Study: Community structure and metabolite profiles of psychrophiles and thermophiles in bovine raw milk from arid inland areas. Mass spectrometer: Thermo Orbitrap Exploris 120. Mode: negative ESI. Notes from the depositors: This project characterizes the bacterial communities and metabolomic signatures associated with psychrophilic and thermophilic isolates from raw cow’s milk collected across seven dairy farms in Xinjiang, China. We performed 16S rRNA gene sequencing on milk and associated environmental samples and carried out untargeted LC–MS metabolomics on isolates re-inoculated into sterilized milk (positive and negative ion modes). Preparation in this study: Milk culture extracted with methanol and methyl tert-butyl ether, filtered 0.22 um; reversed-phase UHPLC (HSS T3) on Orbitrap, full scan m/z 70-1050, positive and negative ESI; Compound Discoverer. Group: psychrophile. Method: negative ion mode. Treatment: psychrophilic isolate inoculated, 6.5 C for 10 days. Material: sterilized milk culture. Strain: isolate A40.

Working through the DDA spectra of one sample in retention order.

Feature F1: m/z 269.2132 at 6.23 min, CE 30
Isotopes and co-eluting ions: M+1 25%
178.8355 / 22;
199.1354 / 27 C11H19O3- loss of C5H10;
251.2034 / 45 C16H27O2- loss of H2O;
269.2137 / 1000 C16H29O3- (precursor)
Identity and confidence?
Composition C16H29O3-; not identified further.

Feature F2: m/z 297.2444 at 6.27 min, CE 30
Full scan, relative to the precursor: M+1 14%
84.0652 / 15;
88.0723 / 14;
169.9724 / 14;
185.1194 / 25 C10H17O3-;
210.0368 / 13;
279.2340 / 83 C18H31O2- loss of H2O;
281.0201 / 17;
297.2447 / 1000 C18H33O3- (precursor)
Annotation?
Composition C18H33O3-; not identified further.

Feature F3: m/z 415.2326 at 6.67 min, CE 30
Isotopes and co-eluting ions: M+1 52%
77.0070 / 568 C2H5OS-;
171.8733 / 68;
245.8443 / 69;
337.2188 / 1000 C23H29O2- loss of C2H6OS;
338.2256 / 80;
355.0057 / 68;
385.9247 / 62
Best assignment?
Composition C25H35O3S-; not identified further.

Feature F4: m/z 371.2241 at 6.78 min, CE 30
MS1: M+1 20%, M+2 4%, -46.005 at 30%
123.9468 / 151;
162.1772 / 155;
223.0297 / 184;
325.2195 / 1000 C22H29O2- loss of CH2O2
What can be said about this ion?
Composition C23H31O4-; not identified further.

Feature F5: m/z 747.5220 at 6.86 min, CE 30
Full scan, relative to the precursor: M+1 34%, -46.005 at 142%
78.9594 / 103 O3P-;
152.9964 / 131 C3H6O5P-;
168.0433 / 181 C8H8O4-•;
178.8853 / 78;
196.8956 / 142;
253.2180 / 152 C16H29O2-;
255.2339 / 1000 C16H31O2-;
267.2339 / 165 C17H31O2-;
269.2494 / 117 C17H33O2-;
281.2496 / 851 C18H33O2-;
282.2523 / 94;
283.2666 / 169;
687.5465 / 562;
688.5510 / 76
Best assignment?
[M-H]- of PG 16:0_18:1, C40H77O10P (rule-based lipid annotation).

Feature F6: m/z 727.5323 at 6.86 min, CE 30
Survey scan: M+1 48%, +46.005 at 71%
78.9594 / 184 O3P-;
96.9699 / 38;
152.9964 / 432 C3H6O5P-;
279.2340 / 385 C18H31O2-;
280.2371 / 41;
281.2494 / 90 C18H33O2-;
309.2811 / 73 C20H37O2-;
311.2967 / 1000 C20H39O2-;
312.3000 / 89;
395.3907 / 81 C26H51O2-;
447.2895 / 83 C23H44O6P-;
465.3004 / 67 C23H46O7P-;
680.6276 / 32;
681.6307 / 30
What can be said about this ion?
PA 18:2_20:0, C41H77O8P, [M-H]-; phosphatidic acid by its class-specific fragments.

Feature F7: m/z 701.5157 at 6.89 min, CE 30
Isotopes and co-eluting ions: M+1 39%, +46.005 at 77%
78.9594 / 256 O3P-;
116.9290 / 155;
152.9964 / 607 C3H6O5P-;
255.2339 / 350 C16H31O2-;
281.2496 / 505 C18H33O2-;
282.2531 / 80;
283.2652 / 1000 C18H35O2-;
284.2684 / 138;
309.2807 / 134 C20H37O2-;
419.2584 / 94 C21H40O6P-;
437.2685 / 72 C21H42O7P-;
654.6059 / 150;
655.3400 / 111;
655.6096 / 120
Identity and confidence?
[M-H]- of PA 18:0_18:1, C39H75O8P (rule-based lipid annotation).

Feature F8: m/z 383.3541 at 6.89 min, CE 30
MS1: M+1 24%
69.0227 / 13;
113.0238 / 13;
115.0825 / 13;
199.9937 / 13;
337.3491 / 245 C23H45O- loss of CH2O2;
338.3534 / 30;
383.3548 / 1000 C24H47O3- (precursor)
Annotation?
Composition C24H47O3-; not identified further. Likely class: Fatty Acyls.

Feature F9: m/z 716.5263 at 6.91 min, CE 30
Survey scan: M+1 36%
78.9594 / 34;
140.0123 / 45 C2H7NO4P-;
152.9963 / 65 C3H6O5P-;
253.2181 / 115 C16H29O2-;
255.2339 / 372 C16H31O2-;
256.2376 / 57;
279.2348 / 67 C18H31O2-;
280.2375 / 59;
281.2497 / 1000 C18H33O2-;
282.2530 / 87;
297.2810 / 51 C19H37O2-
What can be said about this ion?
Lipid: PE 16:0_18:1 (C39H76NO8P, [M-H]-).

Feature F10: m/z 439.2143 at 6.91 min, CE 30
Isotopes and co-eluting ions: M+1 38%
58.9881 / 14;
74.1005 / 13;
238.9360 / 12;
243.1587 / 11;
272.0697 / 131 C15H12O5-•;
287.0938 / 279 C16H15O5-;
288.0979 / 31;
424.1905 / 79 C25H28O6-•;
439.2147 / 1000 C26H31O6- (precursor)
Identity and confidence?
C26H31O6-; most likely C26H32O6 as [M-H]-. No structure assigned.

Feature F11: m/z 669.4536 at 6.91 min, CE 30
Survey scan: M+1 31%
78.9593 / 230 O3P-;
96.9698 / 37;
116.9291 / 121;
152.9964 / 463 C3H6O5P-;
253.2179 / 52 C16H29O2-;
255.2339 / 1000 C16H31O2-;
256.2390 / 63;
277.2182 / 438 C18H29O2-;
278.2219 / 37;
279.2342 / 65 C18H31O2-;
391.2276 / 76 C19H36O6P-;
409.2383 / 57 C19H38O7P-
What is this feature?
Fragments are those of a phosphatidic acid. Mass fits PA 16:0_18:3, C37H67O8P, as [M-H]-.

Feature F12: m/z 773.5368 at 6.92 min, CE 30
116.9290 / 87;
152.9965 / 51 C3H6O5P-;
196.8956 / 116;
281.2496 / 1000 C18H33O2-;
282.2530 / 108;
283.2654 / 75 C18H35O2-;
641.0002 / 39;
773.5301 / 36 C42H78O10P- (precursor)
What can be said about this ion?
Composition C42H78O10P-; not identified further. Likely class: Glycerophospholipids.

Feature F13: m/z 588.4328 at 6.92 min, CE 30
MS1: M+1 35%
79.9578 / 24;
80.9655 / 15 HO3S-;
96.9605 / 9 HO4S-;
255.1998 / 11 C18H25N-•;
255.2342 / 32 C16H31O2-;
256.2373 / 20;
257.2119 / 9 C15H29O3-;
281.2502 / 8 C18H33O2-;
333.2108 / 12 C17H33O4S-;
350.2372 / 31 C17H36NO4S-;
419.0511 / 30;
421.0527 / 10;
543.2488 / 18;
588.4328 / 1000 C32H62NO6S- (precursor)
Annotation?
C32H62NO6S-; most likely C32H63NO6S as [M-H]-. No structure assigned. Likely class: Fatty Acyls.
Possible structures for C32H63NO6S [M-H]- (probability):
CC(C)CCCCCCCCCCCC(O)C(CS(=O)(=O)O)NC(=O)C(=O)CCCCCCCCCCC(C)C 29%
CCCCCC=CCCCCCCC(O)C(=O)NC(CS(=O)(=O)O)C(O)CCCCCCCCCCCCCC 17%
other 54%

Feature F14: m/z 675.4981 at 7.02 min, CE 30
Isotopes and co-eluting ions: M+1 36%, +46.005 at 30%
78.9594 / 290 O3P-;
96.9702 / 40;
110.9861 / 64 CH4O4P-;
152.9964 / 636 C3H6O5P-;
241.2187 / 83 C15H29O2-;
255.2340 / 640 C16H31O2-;
256.2374 / 196;
281.2490 / 174 C18H33O2-;
282.2530 / 155;
283.2654 / 1000 C18H35O2-;
284.2686 / 79;
391.2281 / 41 C19H36O6P-;
419.2580 / 80 C21H40O6P-;
437.2683 / 66 C21H42O7P-
Which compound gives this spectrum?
[M-H]- of PA 16:0_18:0, C37H73O8P (rule-based lipid annotation).

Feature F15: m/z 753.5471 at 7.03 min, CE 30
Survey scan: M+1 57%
116.9291 / 51;
152.9964 / 433 C3H6O5P-;
241.2184 / 44 C15H29O2-;
277.2183 / 306 C18H29O2-;
279.2341 / 117 C18H31O2-;
337.3125 / 81 C22H41O2-;
339.3277 / 1000 C22H43O2-;
340.3310 / 95;
349.2158 / 67 C17H34O5P-;
475.3215 / 67 C25H48O6P-;
493.3319 / 62 C25H50O7P-;
583.3010 / 161;
584.3021 / 67;
585.3003 / 108
Identity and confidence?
Head-group and chain ions give phosphatidic acid: PA 18:3_22:0, C43H79O8P, [M-H]-.

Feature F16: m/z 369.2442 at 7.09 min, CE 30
163.1136 / 302 C11H15O-;
164.1174 / 14;
168.9897 / 26;
179.1081 / 13 C11H15O2-;
193.1242 / 245 C12H17O2-;
194.1284 / 12;
323.1519 / 13;
323.3329 / 23;
337.2185 / 93 C23H29O2- loss of CH4O;
369.2451 / 1000 C24H33O3- (precursor)
What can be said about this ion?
C24H33O3-; most likely C24H34O3 as [M-H]-. No structure assigned. Likely class: Benzene and substituted derivatives.

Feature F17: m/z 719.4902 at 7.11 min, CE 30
78.9592 / 56 O3P-;
116.9290 / 793;
117.9295 / 60;
152.9962 / 139 C3H6O5P-;
171.0068 / 59 C3H8O6P-;
227.2022 / 110 C14H27O2-;
239.2015 / 72 C15H27O2-;
241.2181 / 315 C15H29O2-;
253.2183 / 1000 C16H29O2-;
254.2211 / 165;
255.2341 / 577 C16H31O2-;
267.2336 / 179 C17H31O2-;
281.2501 / 83 C18H33O2-;
719.4946 / 85 C38H72O10P- (precursor)
Identity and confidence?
Composition C38H72O10P-; not identified further. Likely class: Glycerophospholipids.

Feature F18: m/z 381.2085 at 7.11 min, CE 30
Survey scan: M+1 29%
218.0595 / 14;
245.0849 / 12;
284.1428 / 23;
297.1150 / 51 C18H17O4- loss of C6H12;
311.1299 / 15 C19H19O4- loss of C5H10;
312.1383 / 333 C19H20O4-•;
313.1410 / 25;
335.3332 / 15;
381.2089 / 1000 C24H29O4- (precursor)
Identity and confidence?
C24H29O4-; most likely C24H30O4 as [M-H]-. No structure assigned.

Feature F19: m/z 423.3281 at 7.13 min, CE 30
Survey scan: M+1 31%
205.1605 / 156 C14H21O-;
206.1638 / 6;
423.3285 / 1000 C29H43O2- (precursor)
Annotation?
C29H43O2-; most likely C29H44O2 as [M-H]-. No structure assigned. Likely class: Benzene and substituted derivatives.
Possible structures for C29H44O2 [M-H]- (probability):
CC(C)(C)c1cc(Cc2cc(C(C)(C)C)cc(C(C)(C)C)c2O)c(O)c(C(C)(C)C)c1 21%
Antioxidant 702, CC(C)(C)c1cc(Cc2cc(C(C)(C)C)c(O)c(C(C)(C)C)c2)cc(C(C)(C)C)c1O 8%
CC(C)(C)CC(C)(C)c1ccc(O)c(Cc2cc(C(C)(C)CC(C)(C)C)ccc2O)c1 8%
CC(C)(C)c1cc(O)c(Cc2c(O)cc(C(C)(C)C)cc2C(C)(C)C)c(C(C)(C)C)c1 4%
other 59%

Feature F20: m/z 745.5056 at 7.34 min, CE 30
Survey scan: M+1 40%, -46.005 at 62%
116.9290 / 134;
152.9968 / 103 C3H6O5P-;
171.0074 / 47 C3H8O6P-;
253.2182 / 1000 C16H29O2-;
254.2207 / 78;
255.2336 / 106 C16H31O2-;
267.2339 / 175 C17H31O2-;
279.2342 / 84 C18H31O2-;
281.2496 / 708 C18H33O2-;
282.2526 / 78;
283.2639 / 41 C18H35O2-;
374.2929 / 60;
699.3779 / 246;
700.3857 / 51
Best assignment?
Lipid: PG 16:1_18:1 (C40H75O10P, [M-H]-). Double-bond positions are not determined.

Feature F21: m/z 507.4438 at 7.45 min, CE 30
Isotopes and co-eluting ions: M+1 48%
107.9182 / 68;
141.1315 / 65;
253.2182 / 1000 C16H29O2-;
254.2231 / 85;
375.3843 / 75;
461.0993 / 483;
462.1027 / 99
What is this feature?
Composition C32H59O4-; not identified further. Likely class: Fatty Acyls.

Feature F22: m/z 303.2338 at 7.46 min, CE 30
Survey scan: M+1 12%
59.0141 / 116 C2H3O2-;
76.8754 / 15;
205.1966 / 56 C15H25- loss of C5H6O2;
259.2439 / 128 C19H31- loss of CO2;
285.2237 / 21 C20H29O- loss of H2O;
303.2342 / 1000 C20H31O2- (precursor)
Best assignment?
Composition C20H31O2-; not identified further. Likely class: Fatty Acyls.

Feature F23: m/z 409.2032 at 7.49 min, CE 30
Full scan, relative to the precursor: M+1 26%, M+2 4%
273.0779 / 243 C15H13O5-;
274.0820 / 20;
284.1427 / 48 C18H20O3-•;
297.1138 / 8;
311.1296 / 19 C19H19O4- loss of C6H10O;
312.1379 / 78 C19H20O4-•;
325.1095 / 8;
340.1346 / 12;
391.2365 / 14;
409.2036 / 1000 C25H29O5- (precursor)
What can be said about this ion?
C25H29O5-; most likely C25H30O5 as [M-H]-. No structure assigned.
Possible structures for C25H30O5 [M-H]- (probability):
CC(C)=CCC1C(C)=CCC2(C)C(=O)c3c(c(C=O)c(O)c(O)c3C(C)C)C(=O)C12 15%
Heliocide H4, CC(C)=CCC1C(C)=CCC2C(=O)c3c(C=O)c(O)c(O)c(C(C)C)c3C(=O)C21C 9%
CC(C)=CCCC1=CCC2(C)C(=O)c3c(c(C=O)c(O)c(O)c3C(C)C)C(=O)C2C1 9%
CC(C)=CCCC1=CCC2C(=O)c3c(C=O)c(O)c(O)c(C(C)C)c3C(=O)C2(C)C1 9%
other 58%
